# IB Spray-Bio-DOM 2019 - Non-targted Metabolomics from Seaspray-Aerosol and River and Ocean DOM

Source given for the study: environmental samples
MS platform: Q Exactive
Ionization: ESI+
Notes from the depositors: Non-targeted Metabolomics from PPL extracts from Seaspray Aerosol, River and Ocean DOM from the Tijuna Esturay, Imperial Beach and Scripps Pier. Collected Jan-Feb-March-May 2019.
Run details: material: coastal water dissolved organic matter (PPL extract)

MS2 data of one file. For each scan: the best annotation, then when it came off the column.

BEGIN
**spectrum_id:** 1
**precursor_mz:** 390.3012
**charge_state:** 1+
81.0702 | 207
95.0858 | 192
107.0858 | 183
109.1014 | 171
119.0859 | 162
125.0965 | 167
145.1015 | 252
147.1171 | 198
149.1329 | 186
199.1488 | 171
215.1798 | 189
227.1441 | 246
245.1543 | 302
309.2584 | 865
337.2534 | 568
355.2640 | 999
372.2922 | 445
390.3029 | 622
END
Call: Ion formula C24H40NO3+; adduct and structure open. Class: Steroids and steroid derivatives. It comes off at 7.56 min.
Assigned peaks: m/z 81.0702 C6H9+; m/z 95.0858 C7H11+; m/z 107.0858 C8H11+; m/z 109.1014 C8H13+; m/z 119.0859 C9H11+; m/z 125.0965 C8H13O+; m/z 145.1015 C11H13+; m/z 147.1171 C11H15+; m/z 149.1329 C11H17+; m/z 199.1488 C15H19+; m/z 215.1798 C16H23+; m/z 245.1543 C16H21O2+; m/z 309.2584 C23H33+ loss of CH7NO3; m/z 337.2534 C24H33O+ loss of 2 H2O + NH3; m/z 355.2640 C24H35O2+ loss of H2O + NH3; m/z 390.3029 precursor

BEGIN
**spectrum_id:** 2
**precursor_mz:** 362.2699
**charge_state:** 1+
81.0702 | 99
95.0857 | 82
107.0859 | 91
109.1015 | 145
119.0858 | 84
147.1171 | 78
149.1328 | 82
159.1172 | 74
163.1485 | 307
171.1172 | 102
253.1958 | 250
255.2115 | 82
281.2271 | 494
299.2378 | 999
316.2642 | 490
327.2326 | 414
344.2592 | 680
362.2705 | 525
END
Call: Ion formula C22H36NO3+; adduct and structure open. It comes off at 6.66 min.
Assigned peaks: m/z 81.0702 C6H9+; m/z 95.0857 C7H11+; m/z 107.0859 C8H11+; m/z 109.1015 C8H13+; m/z 119.0858 C9H11+; m/z 147.1171 C11H15+; m/z 149.1328 C11H17+; m/z 159.1172 C12H15+; m/z 163.1485 C12H19+; m/z 171.1172 C13H15+; m/z 253.1958 C19H25+; m/z 255.2115 C19H27+; m/z 281.2271 C21H29+ loss of CH7NO3; m/z 299.2378 C21H31O+ loss of CH5NO2; m/z 316.2642 C21H34NO+ loss of CH2O2; m/z 327.2326 C22H31O2+ loss of H2O + NH3; m/z 344.2592 C22H34NO2+ loss of H2O; m/z 362.2705 precursor

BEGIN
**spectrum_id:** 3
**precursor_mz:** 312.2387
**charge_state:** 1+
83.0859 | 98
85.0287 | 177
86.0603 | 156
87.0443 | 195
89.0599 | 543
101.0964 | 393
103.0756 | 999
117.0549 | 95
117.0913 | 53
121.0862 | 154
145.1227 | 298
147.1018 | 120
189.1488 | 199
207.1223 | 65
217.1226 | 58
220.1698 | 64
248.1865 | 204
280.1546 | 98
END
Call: Ion formula C14H34NO6+; adduct and structure open. It comes off at 7.31 min.
Assigned peaks: m/z 83.0859 C6H11+; m/z 85.0287 C4H5O2+; m/z 87.0443 C4H7O2+; m/z 89.0599 C4H9O2+; m/z 101.0964 C6H13O+; m/z 103.0756 C5H11O2+; m/z 117.0549 C5H9O3+; m/z 117.0913 C6H13O2+; m/z 121.0862 C5H13O3+; m/z 145.1227 C8H17O2+; m/z 147.1018 C7H15O3+; m/z 248.1865 C12H26NO4+ loss of C2H8O2

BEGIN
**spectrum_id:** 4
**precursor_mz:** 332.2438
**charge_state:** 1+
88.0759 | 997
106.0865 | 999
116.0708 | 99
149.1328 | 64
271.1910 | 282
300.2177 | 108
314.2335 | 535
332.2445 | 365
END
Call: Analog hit: a known compound | O=C(CCCCCCCCCO)N(CCO)CCO | [M+H]+ | delta +56.0262 | +C3H4O. Ion C17H34NO5+, neutral C17H33NO5. The link is tentative. It comes off at 7.70 min.
Assigned peaks: m/z 88.0759 C4H10NO+; m/z 106.0865 C4H12NO2+; m/z 271.1910 C15H27O4+ loss of C2H7NO; m/z 314.2335 C17H32NO4+ loss of H2O; m/z 332.2445 precursor

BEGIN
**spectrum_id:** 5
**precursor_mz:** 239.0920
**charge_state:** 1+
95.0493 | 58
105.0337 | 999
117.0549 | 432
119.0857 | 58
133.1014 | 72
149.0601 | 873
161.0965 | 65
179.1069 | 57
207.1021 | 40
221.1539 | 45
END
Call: Ion C12H15O5+, likely [M+H]+ of C12H14O5; structure open. Class: Benzene and substituted derivatives. It comes off at 7.61 min.
Assigned peaks: m/z 95.0493 C6H7O+; m/z 105.0337 C7H5O+; m/z 117.0549 C5H9O3+; m/z 119.0857 C9H11+; m/z 149.0601 C9H9O2+ loss of C3H6O3; m/z 161.0965 C11H13O+ loss of CH2O4

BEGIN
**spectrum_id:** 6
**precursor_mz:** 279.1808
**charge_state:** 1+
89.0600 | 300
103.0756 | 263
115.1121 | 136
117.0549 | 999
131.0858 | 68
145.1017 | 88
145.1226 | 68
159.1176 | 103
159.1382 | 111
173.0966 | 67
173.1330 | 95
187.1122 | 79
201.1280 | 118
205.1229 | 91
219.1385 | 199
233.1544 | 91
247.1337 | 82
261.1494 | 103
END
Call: Ion C13H27O6+, likely [M+H]+ of C13H26O6; structure open. Class: Carboxylic acids and derivatives. It comes off at 7.21 min.
Assigned peaks: m/z 89.0600 C4H9O2+; m/z 103.0756 C5H11O2+; m/z 115.1121 C7H15O+; m/z 117.0549 C5H9O3+; m/z 131.0858 C10H11+; m/z 145.1017 C11H13+; m/z 145.1226 C8H17O2+; m/z 159.1176 C12H15+; m/z 159.1382 C9H19O2+

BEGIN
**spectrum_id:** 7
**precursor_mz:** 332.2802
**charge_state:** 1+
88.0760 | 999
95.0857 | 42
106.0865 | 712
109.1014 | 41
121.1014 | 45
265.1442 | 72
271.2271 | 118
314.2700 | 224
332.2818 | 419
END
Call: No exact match. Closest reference: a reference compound, O=C(CCCCCCCCCO)N(CCO)CCO ([M+H]+ 276.2169), shifted by +56.0626 (+C4H8). Formula C18H37NO4, [M+H]+. The link is tentative. It comes off at 7.82 min.
Assigned peaks: m/z 88.0760 C4H10NO+; m/z 95.0857 C7H11+; m/z 106.0865 C4H12NO2+; m/z 271.2271 C16H31O3+ loss of C2H7NO; m/z 314.2700 C18H36NO3+ loss of H2O; m/z 332.2818 precursor

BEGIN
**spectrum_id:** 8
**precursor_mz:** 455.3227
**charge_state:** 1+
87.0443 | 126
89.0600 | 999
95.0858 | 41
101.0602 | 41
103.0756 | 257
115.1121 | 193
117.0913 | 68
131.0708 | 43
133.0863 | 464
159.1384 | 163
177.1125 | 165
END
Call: Ion formula C22H47O9+; adduct and structure open. Class: Organooxygen compounds. It comes off at 7.53 min.
Assigned peaks: m/z 87.0443 C4H7O2+; m/z 89.0600 C4H9O2+; m/z 95.0858 C7H11+; m/z 101.0602 C5H9O2+; m/z 103.0756 C5H11O2+; m/z 115.1121 C7H15O+; m/z 117.0913 C6H13O2+; m/z 131.0708 C6H11O3+; m/z 159.1384 C9H19O2+; m/z 177.1125 C8H17O4+

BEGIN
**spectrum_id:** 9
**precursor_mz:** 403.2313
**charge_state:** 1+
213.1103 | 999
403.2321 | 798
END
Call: Ion formula C18H36NaO8+; adduct and structure open. This ion alone may not settle the call. It comes off at 6.85 min.
Assigned peaks: m/z 213.1103 C9H18NaO4+; m/z 403.2321 precursor

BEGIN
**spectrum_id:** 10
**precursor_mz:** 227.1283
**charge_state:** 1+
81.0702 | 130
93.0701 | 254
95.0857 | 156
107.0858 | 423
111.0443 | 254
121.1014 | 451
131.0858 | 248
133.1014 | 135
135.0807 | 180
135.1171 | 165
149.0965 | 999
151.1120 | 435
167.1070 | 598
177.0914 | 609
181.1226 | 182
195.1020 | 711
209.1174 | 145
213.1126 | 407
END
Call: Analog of Methyl jasmonate (CCC=CCC1C(=O)CCC1CC(=O)OC); mass difference +1.9793, +O -CH2. Likely C12H18O4, observed as [M+H]+. The formula is firmer than the structure. It comes off at 7.09 min.
Assigned peaks: m/z 81.0702 C6H9+; m/z 93.0701 C7H9+; m/z 95.0857 C7H11+; m/z 107.0858 C8H11+; m/z 111.0443 C6H7O2+; m/z 121.1014 C9H13+; m/z 131.0858 C10H11+ loss of C2H8O4; m/z 135.0807 C9H11O+ loss of C3H8O3; m/z 149.0965 C10H13O+ loss of C2H6O3; m/z 151.1120 C10H15O+ loss of C2H4O3; m/z 167.1070 C10H15O2+ loss of C2H4O2; m/z 177.0914 C11H13O2+ loss of CH6O2; m/z 195.1020 C11H15O3+ loss of CH4O; m/z 209.1174 C12H17O3+ loss of H2O

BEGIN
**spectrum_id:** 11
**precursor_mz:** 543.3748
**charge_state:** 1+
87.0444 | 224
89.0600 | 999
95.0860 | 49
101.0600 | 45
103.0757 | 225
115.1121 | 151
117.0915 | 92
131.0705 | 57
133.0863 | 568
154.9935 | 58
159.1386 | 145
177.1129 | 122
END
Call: Ion formula C26H55O11+; adduct and structure open. Class: Organooxygen compounds. It comes off at 7.66 min.
Assigned peaks: m/z 87.0444 C4H7O2+; m/z 89.0600 C4H9O2+; m/z 95.0860 C7H11+; m/z 101.0600 C5H9O2+; m/z 103.0757 C5H11O2+; m/z 115.1121 C7H15O+; m/z 117.0915 C6H13O2+; m/z 131.0705 C6H11O3+; m/z 159.1386 C9H19O2+; m/z 177.1129 C8H17O4+
